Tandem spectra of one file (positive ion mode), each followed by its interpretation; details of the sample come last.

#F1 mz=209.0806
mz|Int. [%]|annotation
91.0541|7|C7H7+ loss of C4H6O4
113.0596|11|C6H9O2+ loss of C5H4O2
120.0806|4|
121.0646|31|C8H9O+ loss of C3H4O3
135.0803|4|
145.0647|5|C10H9O+ loss of CH2O2 + H2O
147.0802|10|C10H11O+ loss of CH2O3
148.0391|18|
148.0753|9|
158.0599|5|
163.0750|22|C10H11O2+ loss of CH2O2
173.0595|7|C11H9O2+ loss of 2 H2O
176.0466|18|C10H8O3+•
176.0704|23|
177.0739|5|
191.0700|100|C11H11O3+ loss of H2O
192.0743|6|
209.0801|5|precursor
Result: Ion formula C11H13O4+; adduct and structure open. May be an in-source fragment. (p = 1.00). Observed at 1.1 min.

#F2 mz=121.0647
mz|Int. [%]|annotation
53.0389|4|C4H5+ loss of C4H4O
55.0181|2|C3H3O+ loss of C5H6
65.0386|37|C5H5+ loss of C3H4O
79.0541|7|C6H7+ loss of C2H2O
80.0494|1|
91.0541|20|C7H7+ loss of CH2O
92.0493|3|
92.0574|2|
93.0334|14|C6H5O+ loss of C2H4
93.0697|40|C7H9+ loss of CO
94.0650|36|
95.0490|10|C6H7O+ loss of C2H2
103.0541|22|C8H7+ loss of H2O
104.0575|1|
105.0333|4|C7H5O+ loss of CH4
105.0443|2|
105.0697|2|
121.0646|100|precursor
Result: Ion formula C8H9O+; adduct and structure open. (p = 1.00). Observed at 1.1 min.

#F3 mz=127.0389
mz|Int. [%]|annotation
53.0389|6|C4H5+ loss of C2H2O3
71.0491|2|
79.0542|2|
81.0334|61|C5H5O+ loss of CH2O2
81.0698|9|
82.0368|3|
82.0650|2|
85.0283|3|C4H5O2+ loss of C2H2O
85.0508|2|
85.0647|4|
99.0440|2|
109.0283|53|C6H5O2+ loss of H2O
109.0647|3|
110.0314|3|
127.0388|100|precursor
Result: Ion formula C6H7O3+; adduct and structure open. (p = 1.00). Observed at 1.1 min.

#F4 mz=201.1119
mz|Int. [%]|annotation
59.0493|6|C3H7O+ loss of C7H10O3
69.0699|9|C5H9+ loss of C5H8O4
79.0541|55|C6H7+ loss of C4H10O4
81.0698|6|C6H9+ loss of C4H8O4
91.0541|7|C7H7+ loss of C3H10O4
93.0698|39|C7H9+ loss of C3H8O4
95.0854|12|C7H11+ loss of C3H6O4
109.1010|11|C8H13+ loss of C2H4O4
119.0854|29|C9H11+ loss of CH6O4
121.0646|17|C8H9O+ loss of C2H8O3
121.1010|40|C9H13+ loss of CH4O4
123.0438|14|C7H7O2+ loss of C3H10O2
123.0802|8|C8H11O+ loss of C2H6O3
137.0959|30|C9H13O+ loss of CH2O2 + H2O
147.0802|24|C10H11O+ loss of 3 H2O
165.0908|77|C10H13O2+ loss of 2 H2O
183.1014|48|C10H15O3+ loss of H2O
201.1119|100|precursor
Result: Ion formula C10H17O4+; adduct and structure open. (p = 1.00). Observed at 1.1 min.

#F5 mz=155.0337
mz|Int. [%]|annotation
53.0389|8|C4H5+ loss of C3H2O4
67.0542|4|C5H7+ loss of C2O4
71.0127|6|C3H3O2+ loss of C4H4O2
81.0334|51|C5H5O+ loss of C2H2O3
81.0698|6|
95.0490|13|
109.0283|100|C6H5O2+ loss of CH2O2
109.0646|6|
110.0315|5|
111.0439|4|
113.9635|4|
127.0387|12|C6H7O3+ loss of CO
136.0391|21|
137.0232|16|C7H5O3+ loss of H2O
137.0429|3|
137.0594|11|
155.0338|14|precursor
Result: Ion formula C7H7O4+; adduct and structure open. (p = 1.00). Observed at 1.1 min.

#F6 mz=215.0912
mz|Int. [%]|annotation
95.0490|50|C6H7O+ loss of C4H8O4
109.0282|22|C6H5O2+ loss of C4H10O3
113.0595|43|C6H9O2+ loss of C4H6O3
119.0853|28|C9H11+ loss of CH4O5
123.0438|25|C7H7O2+ loss of C3H8O3
125.0231|61|C6H5O3+ loss of C4H10O2
137.0595|44|C8H9O2+ loss of C2H6O3
137.0958|22|C9H13O+ loss of CH2O4
139.0725|29|
151.0747|82|C9H11O2+ loss of CH2O2 + H2O
155.0336|43|C7H7O4+ loss of C3H8O
155.0699|100|C8H11O3+ loss of C2H4O2
165.0907|54|
169.0972|26|
172.0965|54|
179.0700|71|C10H11O3+ loss of 2 H2O
197.0793|65|
215.0913|36|precursor
Result: Ion C10H15O5+, likely [M+H]+ of C10H14O5; structure open. (p = 0.84). Observed at 1.1 min.

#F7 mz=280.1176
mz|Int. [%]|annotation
102.0549|17|C4H8NO2+ loss of C10H10O3
105.0698|35|C8H9+ loss of C6H9NO5
131.0854|19|C10H11+ loss of C4H7NO5
133.0646|46|C9H9O+ loss of C5H9NO4
148.0391|53|C8H6NO2+ loss of C6H12O3
148.0754|28|C9H10NO+ loss of C5H8O4
151.0751|21|C9H11O2+ loss of C5H7NO3
159.0801|26|C11H11O+ loss of C3H7NO4
161.0594|67|C10H9O2+ loss of C4H9NO3
161.0958|26|C11H13O+ loss of C3H5NO4
176.0704|73|C10H10NO2+ loss of C4H8O3
179.0701|24|C10H11O3+ loss of C4H7NO2
187.0752|27|C12H11O2+ loss of C2H7NO3
189.0914|24|C12H13O2+ loss of C2H5NO3
192.0652|33|C10H10NO3+ loss of C4H8O2
202.0860|19|C12H12NO2+ loss of C2H6O3
208.0965|100|C11H14NO3+ loss of C3H4O2
280.1178|17|precursor
Result: Ion formula C14H18NO5+; adduct and structure open. (p = 0.99). Observed at 1.1 min.
Chance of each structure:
  C=C1C(O)C2(C(=O)N1OC)C(=CCC)C=CC(=O)C2O as [M+H]+, p=0.32
  CCC=C1C=CC(=O)C(O)C12C(=O)N(OC)C1(C)OC21 as [M+H]+, p=0.08
  CC=CC1C=CC(=O)C(O)C12C(=O)N(OC)C(C)(O)C2O as [M+H-H2O]+, p=0.04
  none of these, p=0.56

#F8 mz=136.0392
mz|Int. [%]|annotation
53.0388|3|C4H5+ loss of C3HNO2
79.0541|5|
80.0493|16|C5H6N+ loss of C2O2
81.0334|3|C5H5O+ loss of C2HNO
81.0698|2|
91.0541|5|
94.0285|2|C5H4NO+ loss of C2H2O
95.0364|1|
95.0489|3|
107.0490|4|
108.0442|37|C6H6NO+ loss of CO
109.0283|19|C6H5O2+ loss of HCN
109.0645|2|
119.0490|8|
123.0313|3|
126.0548|4|
127.0387|6|
136.0391|100|precursor
Result: Ion formula C7H6NO2+; adduct and structure open. (p = 0.98). Observed at 1.2 min.

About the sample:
Acquired on: Q Exactive
Run type: pooled QC
Method: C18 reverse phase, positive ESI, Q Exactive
Dataset: Chemical and Genetic Fungal Diversity
MassIVE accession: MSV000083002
